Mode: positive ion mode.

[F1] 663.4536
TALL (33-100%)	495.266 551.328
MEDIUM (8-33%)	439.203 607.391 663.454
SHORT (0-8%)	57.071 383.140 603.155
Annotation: Level 2: Tris(2,4-di-tert-butylphenyl)phosphate | C42H63O4P | [M+H]+ | CC(C)(C)c1ccc(OP(=O)(Oc2ccc(C(C)(C)C)cc2C(C)(C)C)Oc2ccc(C(C)(C)C)cc2C(C)(C)C)c(C(C)(C)C)c1. (Organic acids and derivatives > Organic phosphoric acids and derivatives). Retention 8.3 min.

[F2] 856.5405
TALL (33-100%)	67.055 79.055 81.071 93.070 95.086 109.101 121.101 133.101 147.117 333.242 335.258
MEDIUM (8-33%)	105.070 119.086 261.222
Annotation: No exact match. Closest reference: 3-Ara-28-Glc-Bayogenin, CC1(C)CCC2(C(=O)OC3OC(CO)C(O)C(O)C3O)CCC3(C)C(=CCC4C5(C)CC(O)C(OC6OCC(O)C(O)C6O)C(C)(CO)C5CCC43C)C2C1 ([M+NH4]+ 800.4791), shifted by +56.0626 (+C4H8). Formula C45H74O14, [M+NH4]+. Treat the relationship as a lead only. Retention 8.3 min.

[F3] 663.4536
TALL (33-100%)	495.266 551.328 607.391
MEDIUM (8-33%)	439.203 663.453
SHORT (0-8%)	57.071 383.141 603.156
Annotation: Tris(2,4-di-tert-butylphenyl)phosphate, C42H63O4P, [M+H]+, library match (level 2). SMILES CC(C)(C)c1ccc(OP(=O)(Oc2ccc(C(C)(C)C)cc2C(C)(C)C)Oc2ccc(C(C)(C)C)cc2C(C)(C)C)c(C(C)(C)C)c1. Class: Organic acids and derivatives > Organic phosphoric acids and derivatives. Retention 8.3 min.

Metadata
Source: Pachypodium horombense
Instrument: Orbitrap Fusion
Setting: botanical garden, adult live plants
Material: leaf
Study: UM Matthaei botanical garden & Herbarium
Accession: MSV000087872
